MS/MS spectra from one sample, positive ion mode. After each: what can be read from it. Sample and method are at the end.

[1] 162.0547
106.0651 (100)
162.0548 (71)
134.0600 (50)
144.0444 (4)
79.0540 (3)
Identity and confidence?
Ion formula C9H8NO2+; adduct and structure open. Confidence 1.00. Eluted at 6.4 min.
Peak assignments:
- 106.0651 = C7H8N+ (C2O2 lost)
- 134.0600 = C8H8NO+ (CO lost)
- 162.0548 = precursor
Ranked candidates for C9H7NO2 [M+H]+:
- 1-Methylisatin, CN1C(=O)C(=O)c2ccccc21 41%
- Cn1c2occc2c2ccoc21 3%
- not listed 56%

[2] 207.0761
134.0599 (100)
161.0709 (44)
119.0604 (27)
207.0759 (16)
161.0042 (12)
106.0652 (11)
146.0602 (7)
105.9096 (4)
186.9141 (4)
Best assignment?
Ion C10H11N2O3+, likely [M+H]+ of C10H10N2O3; structure open. Confidence 0.87. Eluted at 6.5 min.
Peak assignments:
- 106.0652 = C7H8N+
- 119.0604 = C7H7N2+ (C3H4O3 lost)
- 134.0599 = C8H8NO+ (C2H3NO2 lost)
- 146.0602 = C9H8NO+ (CH3NO2 lost)
- 161.0709 = C9H9N2O+ (CH2O2 lost)
- 207.0759 = precursor
Ranked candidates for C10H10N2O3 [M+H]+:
- 2-amino-3-(2,1-benzoxazol-3-yl)propanoic acid, NC(Cc1onc2ccccc12)C(=O)O 50%
- not listed 50%

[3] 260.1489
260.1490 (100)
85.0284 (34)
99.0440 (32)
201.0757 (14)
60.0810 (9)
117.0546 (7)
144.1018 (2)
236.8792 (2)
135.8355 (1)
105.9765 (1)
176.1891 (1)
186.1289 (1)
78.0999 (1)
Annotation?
Level 3: CAR 5:1;O | C12H21NO5 | [M+H]+. The places of the oxygens and of any double bond are not determined. Eluted at 6.6 min.
Peak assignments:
- 60.0810 = C3H10N+
- 85.0284 = C4H5O2+
- 99.0440 = C5H7O2+
- 117.0546 = C5H9O3+
- 144.1018 = C7H14NO2+
- 201.0757 = C9H13O5+ (C3H9N lost)
- 260.1490 = precursor

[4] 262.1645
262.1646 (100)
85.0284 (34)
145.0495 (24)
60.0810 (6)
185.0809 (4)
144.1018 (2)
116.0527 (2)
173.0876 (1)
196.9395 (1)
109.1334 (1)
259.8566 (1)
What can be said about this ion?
[M+H]+ of CAR 5:0;O, C12H23NO5 (rule-based lipid annotation). Eluted at 6.7 min.
Peak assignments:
- 60.0810 = C3H10N+
- 85.0284 = C4H5O2+
- 144.1018 = C7H14NO2+
- 145.0495 = C6H9O4+
- 185.0809 = C9H13O4+ (C3H11NO lost)
- 262.1646 = precursor

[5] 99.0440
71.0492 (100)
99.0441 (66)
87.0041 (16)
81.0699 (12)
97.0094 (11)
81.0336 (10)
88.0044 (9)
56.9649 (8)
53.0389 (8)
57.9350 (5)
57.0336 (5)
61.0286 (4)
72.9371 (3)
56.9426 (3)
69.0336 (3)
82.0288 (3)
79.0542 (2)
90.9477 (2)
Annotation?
Ion formula C5H7O2+; adduct and structure open. Confidence 1.00. Eluted at 6.7 min.
Peak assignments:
- 53.0389 = C4H5+ (CH2O2 lost)
- 57.0336 = C3H5O+ (C2H2O lost)
- 61.0286 = C2H5O2+ (C3H2 lost)
- 71.0492 = C4H7O+ (CO lost)
- 81.0336 = C5H5O+ (H2O lost)
- 99.0441 = precursor

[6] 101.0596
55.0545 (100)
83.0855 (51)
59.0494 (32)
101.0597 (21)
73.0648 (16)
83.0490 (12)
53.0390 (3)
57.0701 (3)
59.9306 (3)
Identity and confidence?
Ion C5H9O2+, likely [M+H]+ of C5H8O2; structure open. Confidence 0.98. Eluted at 6.8 min.
Peak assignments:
- 55.0545 = C4H7+ (CH2O2 lost)
- 59.0494 = C3H7O+ (C2H2O lost)
- 73.0648 = C4H9O+ (CO lost)
- 83.0490 = C5H7O+ (H2O lost)
- 101.0597 = precursor
Ranked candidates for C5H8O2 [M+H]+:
- Methyl methacrylate, C=C(C)C(=O)OC 26%
- Tiglic acid, CC=C(C)C(=O)O 5%
- not listed 69%

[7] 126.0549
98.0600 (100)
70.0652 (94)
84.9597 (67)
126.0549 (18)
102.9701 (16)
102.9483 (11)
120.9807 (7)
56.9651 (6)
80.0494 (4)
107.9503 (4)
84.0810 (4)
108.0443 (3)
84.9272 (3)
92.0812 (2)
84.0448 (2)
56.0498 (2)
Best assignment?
Ion formula C6H8NO2+; adduct and structure open. Confidence 0.99. Eluted at 6.8 min.
Peak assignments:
- 70.0652 = C4H8N+ (C2O2 lost)
- 80.0494 = C5H6N+ (CH2O2 lost)
- 98.0600 = C5H8NO+ (CO lost)
- 126.0549 = precursor

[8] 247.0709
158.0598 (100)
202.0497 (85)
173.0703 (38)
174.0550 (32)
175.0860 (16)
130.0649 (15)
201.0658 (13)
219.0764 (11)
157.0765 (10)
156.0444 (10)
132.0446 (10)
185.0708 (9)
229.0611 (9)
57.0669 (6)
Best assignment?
Ion C12H11N2O4+, likely [M+H]+ of C12H10N2O4; structure open. Confidence 0.85. Eluted at 6.9 min.
Peak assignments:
- 130.0649 = C9H8N+
- 132.0446 = C8H6NO+
- 156.0444 = C10H6NO+ (C2H5NO3 lost)
- 157.0765 = C10H9N2+ (C2H2O4 lost)
- 158.0598 = C10H8NO+ (C2H3NO3 lost)
- 173.0703 = C10H9N2O+ (C2H2O3 lost)
- 174.0550 = C10H8NO2+ (C2H3NO2 lost)
- 175.0860 = C10H11N2O+ (C2O3 lost)
- 185.0708 = C11H9N2O+ (CH2O3 lost)
- 201.0658 = C11H9N2O2+ (CH2O2 lost)
- 202.0497 = C11H8NO3+ (CH3NO lost)
- 219.0764 = C11H11N2O3+ (CO lost)
- 229.0611 = C12H9N2O3+ (H2O lost)
Ranked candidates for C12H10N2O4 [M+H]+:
- O=C1NC2(C(=O)O)CCC(=O)N2c2ccccc21 15%
- not listed 85%

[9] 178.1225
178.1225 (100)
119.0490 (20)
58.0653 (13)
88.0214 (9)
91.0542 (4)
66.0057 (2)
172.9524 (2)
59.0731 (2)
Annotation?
Ion formula C11H16NO+; adduct and structure open. Confidence 1.00. Eluted at 7.0 min.
Peak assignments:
- 58.0653 = C3H8N+
- 91.0542 = C7H7+ (C4H9NO lost)
- 119.0490 = C8H7O+ (C3H9N lost)
- 178.1225 = precursor
Ranked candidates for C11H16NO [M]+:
- (3-formylphenyl)methyl-trimethylazanium, C[N+](C)(C)Cc1cccc(C=O)c1 34%
- (2-formylphenyl)methyl-trimethylazanium, C[N+](C)(C)Cc1ccccc1C=O 27%
- trimethyl(phenacyl)azanium, C[N+](C)(C)CC(=O)c1ccccc1 16%
- (4-formylphenyl)methyl-trimethylazanium, C[N+](C)(C)Cc1ccc(C=O)cc1 4%
- not listed 19%

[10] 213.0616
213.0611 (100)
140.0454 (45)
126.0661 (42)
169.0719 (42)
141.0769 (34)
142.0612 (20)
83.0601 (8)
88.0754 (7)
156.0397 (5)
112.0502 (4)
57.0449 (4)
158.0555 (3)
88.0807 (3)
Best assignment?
Ion C7H9N4O4+, likely [M+H]+ of C7H8N4O4; structure open. Confidence 0.85. Eluted at 7.1 min.
Peak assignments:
- 57.0449 = C2H5N2+
- 83.0601 = C4H7N2+
- 112.0502 = C4H6N3O+
- 126.0661 = C5H8N3O+ (C2HNO3 lost)
- 140.0454 = C5H6N3O2+ (C2H3NO2 lost)
- 141.0769 = C5H9N4O+ (C2O3 lost)
- 142.0612 = C5H8N3O2+ (C2HNO2 lost)
- 156.0397 = C5H6N3O3+ (C2H3NO lost)
- 158.0555 = C5H8N3O3+ (C2HNO lost)
- 169.0719 = C6H9N4O2+ (CO2 lost)
- 213.0611 = precursor

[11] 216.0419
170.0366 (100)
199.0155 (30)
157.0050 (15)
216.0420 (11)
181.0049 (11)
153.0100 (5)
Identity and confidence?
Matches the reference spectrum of 3-Chlorotyrosine. Formula C9H10ClNO3, ion [M+H]+, structure NC(Cc1ccc(O)c(Cl)c1)C(=O)O. Isomers are not excluded. Belongs to Organic acids and derivatives > Carboxylic acids and derivatives. Eluted at 7.1 min.
Peak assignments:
- 153.0100 = C8H6ClO+ (CH5NO2 lost)
- 157.0050 = C7H6ClO2+ (C2H5NO lost)
- 170.0366 = C8H9ClNO+ (CH2O2 lost)
- 181.0049 = C9H6ClO2+ (H2O + NH3 lost)
- 199.0155 = C9H8ClO3+ (NH3 lost)
- 216.0420 = precursor

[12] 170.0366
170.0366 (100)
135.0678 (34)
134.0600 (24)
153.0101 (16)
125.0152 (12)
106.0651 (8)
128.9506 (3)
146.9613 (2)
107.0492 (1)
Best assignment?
Ion formula C8H9ClNO+; adduct and structure open. May be an in-source fragment. Confidence 1.00. Eluted at 7.1 min.
Peak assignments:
- 106.0651 = C7H8N+ (CHClO lost)
- 125.0152 = C7H6Cl+ (CH3NO lost)
- 134.0600 = C8H8NO+ (HCl lost)
- 135.0678 = C8H9NO+•
- 153.0101 = C8H6ClO+ (NH3 lost)
- 170.0366 = precursor

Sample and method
Species: Homo sapiens
Preparation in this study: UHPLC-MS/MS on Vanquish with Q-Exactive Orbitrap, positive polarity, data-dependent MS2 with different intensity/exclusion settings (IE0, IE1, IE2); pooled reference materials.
Material: serum
Method: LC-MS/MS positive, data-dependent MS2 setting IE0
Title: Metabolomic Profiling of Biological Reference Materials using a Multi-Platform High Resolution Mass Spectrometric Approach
